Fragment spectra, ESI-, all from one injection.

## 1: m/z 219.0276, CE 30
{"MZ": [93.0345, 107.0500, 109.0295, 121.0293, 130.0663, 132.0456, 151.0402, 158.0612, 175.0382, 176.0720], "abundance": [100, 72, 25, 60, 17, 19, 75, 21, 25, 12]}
Ion formula C9H8NaO5-; adduct and structure open. This ion alone may not settle the call. Elutes at 6.0 min.
Peak formulas, by exact mass: 175.0382 = C8H8NaO3- loss of CO2 | 151.0402 = C8H7O3- loss of CHNaO2 | 121.0293 = C7H5O2- loss of C2H3NaO3 | 109.0295 = C6H5O2- loss of C3H3NaO3 | 107.0500 = C7H7O- loss of C2HNaO4 | 93.0345 = C6H5O- loss of C3H3NaO4

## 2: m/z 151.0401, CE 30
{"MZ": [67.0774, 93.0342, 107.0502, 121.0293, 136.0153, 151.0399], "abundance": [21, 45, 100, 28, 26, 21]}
Ion C8H7O3-, likely [M-H]- of C8H8O3; structure open. Elutes at 6.0 min.
Chance of each structure for C8H8O3 [M-H]-: 3-Hydroxyphenylacetic acid, O=C(O)Cc1cccc(O)c1 (0.34) | P-Anisic acid, COc1ccc(C(=O)O)cc1 (0.11) | 4-hydroxyphenylacetic acid, O=C(O)Cc1ccc(O)cc1 (0.08) | 2-Hydroxyphenylacetic acid, O=C(O)Cc1ccccc1O (0.03) | none of these (0.44)
Peak formulas, by exact mass: 151.0399 = precursor | 121.0293 = C7H5O2- loss of CH2O | 107.0502 = C7H7O- loss of CO2 | 93.0342 = C6H5O- loss of C2H2O2

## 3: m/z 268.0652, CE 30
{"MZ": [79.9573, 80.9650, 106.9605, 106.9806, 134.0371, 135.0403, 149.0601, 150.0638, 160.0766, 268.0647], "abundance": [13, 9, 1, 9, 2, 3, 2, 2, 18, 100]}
Tentative composition C12H14NO4S-. Elutes at 6.0 min.
Peak formulas, by exact mass: 268.0647 = precursor | 160.0766 = C10H10NO- loss of C2H4O3S | 149.0601 = C9H9O2- loss of C3H5NO2S | 106.9806 = C2H3O3S- loss of C10H11NO | 80.9650 = HO3S- loss of C12H13NO

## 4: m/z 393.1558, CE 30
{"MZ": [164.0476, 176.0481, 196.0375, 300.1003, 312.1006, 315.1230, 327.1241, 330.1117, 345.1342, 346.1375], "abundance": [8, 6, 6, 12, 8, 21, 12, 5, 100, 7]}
Ion C20H25O8-, likely [M-H]- of C20H26O8; structure open. Elutes at 6.0 min.
Peak formulas, by exact mass: 345.1342 = C19H21O6- loss of CH4O2 | 327.1241 = C19H19O5- loss of CH6O3 | 315.1230 = C18H19O5- loss of C2H6O3 | 300.1003 = C17H16O5-•

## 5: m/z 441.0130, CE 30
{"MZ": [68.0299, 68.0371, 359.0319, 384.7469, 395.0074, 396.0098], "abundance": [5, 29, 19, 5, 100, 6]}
Ion formula C13H20Cl3O10-; adduct and structure open. Elutes at 6.1 min.
Peak formulas, by exact mass: 395.0074 = C12H18Cl3O8- loss of CH2O2

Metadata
Mass spectrometer: Thermo Scientific Q Exactive Plus
